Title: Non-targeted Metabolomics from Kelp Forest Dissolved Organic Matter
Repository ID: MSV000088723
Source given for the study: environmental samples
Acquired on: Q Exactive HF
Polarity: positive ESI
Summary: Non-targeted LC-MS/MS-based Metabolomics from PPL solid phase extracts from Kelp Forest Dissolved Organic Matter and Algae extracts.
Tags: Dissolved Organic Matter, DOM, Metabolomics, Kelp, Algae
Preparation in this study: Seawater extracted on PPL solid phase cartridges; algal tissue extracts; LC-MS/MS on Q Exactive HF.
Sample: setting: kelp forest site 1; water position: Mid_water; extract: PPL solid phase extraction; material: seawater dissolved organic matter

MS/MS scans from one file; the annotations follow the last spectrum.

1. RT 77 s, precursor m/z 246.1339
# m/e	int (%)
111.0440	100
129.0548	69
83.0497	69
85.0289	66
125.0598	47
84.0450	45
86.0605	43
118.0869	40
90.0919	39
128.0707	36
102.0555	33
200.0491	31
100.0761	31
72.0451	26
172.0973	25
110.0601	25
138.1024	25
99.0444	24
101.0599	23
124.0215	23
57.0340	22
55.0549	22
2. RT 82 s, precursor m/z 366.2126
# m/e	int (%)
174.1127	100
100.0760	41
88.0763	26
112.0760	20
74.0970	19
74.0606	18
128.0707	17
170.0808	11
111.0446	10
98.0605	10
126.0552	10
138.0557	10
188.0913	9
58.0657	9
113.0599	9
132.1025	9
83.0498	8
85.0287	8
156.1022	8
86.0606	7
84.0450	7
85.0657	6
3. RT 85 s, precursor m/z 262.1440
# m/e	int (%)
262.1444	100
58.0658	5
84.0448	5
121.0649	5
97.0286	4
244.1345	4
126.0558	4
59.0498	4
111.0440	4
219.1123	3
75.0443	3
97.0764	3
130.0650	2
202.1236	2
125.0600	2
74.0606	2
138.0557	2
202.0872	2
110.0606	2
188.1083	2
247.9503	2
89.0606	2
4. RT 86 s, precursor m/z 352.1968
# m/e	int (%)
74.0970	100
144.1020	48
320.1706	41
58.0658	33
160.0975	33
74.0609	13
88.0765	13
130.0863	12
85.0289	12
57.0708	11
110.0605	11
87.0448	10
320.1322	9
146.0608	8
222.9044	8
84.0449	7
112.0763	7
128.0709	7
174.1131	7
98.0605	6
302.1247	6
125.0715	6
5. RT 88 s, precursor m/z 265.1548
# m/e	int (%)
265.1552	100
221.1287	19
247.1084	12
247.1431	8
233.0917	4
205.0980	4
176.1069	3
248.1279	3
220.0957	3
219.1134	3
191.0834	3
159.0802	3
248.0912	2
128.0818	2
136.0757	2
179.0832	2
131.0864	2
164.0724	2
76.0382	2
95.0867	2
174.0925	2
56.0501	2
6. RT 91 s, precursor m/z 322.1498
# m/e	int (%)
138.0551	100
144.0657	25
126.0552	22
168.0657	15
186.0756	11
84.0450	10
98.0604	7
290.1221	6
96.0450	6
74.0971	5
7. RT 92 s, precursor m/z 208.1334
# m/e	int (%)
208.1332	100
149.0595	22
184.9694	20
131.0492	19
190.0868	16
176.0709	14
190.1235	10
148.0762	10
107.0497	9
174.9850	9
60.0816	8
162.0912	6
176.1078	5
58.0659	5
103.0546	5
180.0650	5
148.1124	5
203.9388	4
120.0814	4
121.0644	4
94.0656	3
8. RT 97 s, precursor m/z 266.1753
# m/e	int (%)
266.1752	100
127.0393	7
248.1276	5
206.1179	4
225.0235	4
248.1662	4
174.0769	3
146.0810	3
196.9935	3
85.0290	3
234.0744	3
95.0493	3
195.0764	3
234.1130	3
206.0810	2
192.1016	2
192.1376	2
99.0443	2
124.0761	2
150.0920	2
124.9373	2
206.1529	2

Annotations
1 (246.1339): Composition C11H20NO5+; not identified further.
Peak assignments: 55.0549: C4H7+; 57.0340: C3H5O+; 72.0451: C3H6NO+; 83.0497: C5H7O+; 84.0450: C4H6NO+; 85.0289: C4H5O2+; 86.0605: C4H8NO+; 90.0919: C4H12NO+; 99.0444: C5H7O2+; 100.0761: C5H10NO+; 101.0599: C5H9O2+; 102.0555: C4H8NO2+; 110.0601: C6H8NO+; 111.0440: C6H7O2+; 118.0869: C5H12NO2+; 125.0598: C7H9O2+; 128.0707: C6H10NO2+; 129.0548: C6H9O3+; 172.0973: C8H14NO3+
2 (366.2126): C16H32NO8+; most likely C16H31NO8 as [M+H]+. No structure assigned. Class: Organooxygen compounds.
Peak assignments: 58.0657: C3H8N+; 74.0606: C3H8NO+; 74.0970: C4H12N+; 83.0498: C5H7O+; 84.0450: C4H6NO+; 85.0287: C4H5O2+; 85.0657: C5H9O+; 86.0606: C4H8NO+; 88.0763: C4H10NO+; 98.0605: C5H8NO+; 100.0760: C5H10NO+; 111.0446: C6H7O2+; 112.0760: C6H10NO+; 113.0599: C6H9O2+; 126.0552: C6H8NO2+; 128.0707: C6H10NO2+; 132.1025: C6H14NO2+; 138.0557: C7H8NO2+; 156.1022: C8H14NO2+; 170.0808: C8H12NO3+; 174.1127: C8H16NO3+; 188.0913: C8H14NO4+
3 (262.1440): Composition C15H20NO3+; not identified further.
Peak assignments: 58.0658: C3H8N+; 59.0498: C3H7O+; 74.0606: C3H8NO+; 75.0443: C3H7O2+; 84.0448: C4H6NO+; 97.0286: C5H5O2+; 110.0606: C6H8NO+; 111.0440: C6H7O2+; 121.0649: C8H9O+; 125.0600: C7H9O2+; 126.0558: C6H8NO2+; 130.0650: C9H8N+; 138.0557: C7H8NO2+; 188.1083: C12H14NO+; 202.0872: C12H12NO2+; 202.1236: C13H16NO+; 244.1345: C15H18NO2+; 262.1444: C15H20NO3+ precursor
4 (352.1968): C15H30NO8+; most likely C15H29NO8 as [M+H]+. No structure assigned. Class: Organooxygen compounds.
Peak assignments: 57.0708: C4H9+; 58.0658: C3H8N+; 74.0609: C3H8NO+; 74.0970: C4H12N+; 84.0449: C4H6NO+; 85.0289: C4H5O2+; 87.0448: C4H7O2+; 88.0765: C4H10NO+; 98.0605: C5H8NO+; 110.0605: C6H8NO+; 112.0763: C6H10NO+; 128.0709: C6H10NO2+; 130.0863: C6H12NO2+; 144.1020: C7H14NO2+; 146.0608: C9H8NO+; 160.0975: C7H14NO3+; 174.1131: C8H16NO3+; 320.1706: C14H26NO7+
5 (265.1548): Composition C14H21N2O3+; not identified further.
Peak assignments: 56.0501: C3H6N+; 95.0867: C7H11+; 131.0864: C10H11+; 136.0757: C8H10NO+; 159.0802: C11H11O+; 174.0925: C11H12NO+; 176.1069: C11H14NO+; 205.0980: C11H13N2O2+; 219.1134: C12H15N2O2+; 221.1287: C12H17N2O2+; 248.1279: C14H18NO3+; 265.1552: C14H21N2O3+ precursor
6 (322.1498): C13H24NO8+; most likely C13H23NO8 as [M+H]+. No structure assigned. Class: Organooxygen compounds.
Ranked candidates for C13H23NO8 [M+H]+: COC(=O)C(C)OC1C(O)C(CO)OC(OC)C1NC(C)=O: 30%; CC(=O)NC1C(OCCCCC(=O)O)OC(CO)C(O)C1O: 3%; something else: 67%
Peak assignments: 74.0971: C4H12N+; 84.0450: C4H6NO+; 96.0450: C5H6NO+; 98.0604: C5H8NO+; 126.0552: C6H8NO2+; 138.0551: C7H8NO2+; 144.0657: C6H10NO3+; 168.0657: C8H10NO3+
7 (208.1334): Composition C12H18NO2+; not identified further.
Peak assignments: 58.0659: C3H8N+; 60.0816: C3H10N+; 94.0656: C6H8N+; 103.0546: C8H7+; 107.0497: C7H7O+; 120.0814: C8H10N+; 121.0644: C8H9O+; 131.0492: C9H7O+; 148.0762: C9H10NO+; 148.1124: C10H14N+; 149.0595: C9H9O2+; 162.0912: C10H12NO+; 176.1078: C11H14NO+; 190.1235: C12H16NO+; 208.1332: C12H18NO2+ precursor
8 (266.1753): Composition C15H24NO3+; not identified further.
Peak assignments: 85.0290: C4H5O2+; 95.0493: C6H7O+; 99.0443: C5H7O2+; 124.0761: C7H10NO+; 127.0393: C6H7O3+; 146.0810: C6H12NO3+; 150.0920: C9H12NO+; 192.1016: C11H14NO2+; 206.1179: C12H16NO2+; 248.1662: C15H22NO2+; 266.1752: C15H24NO3+ precursor
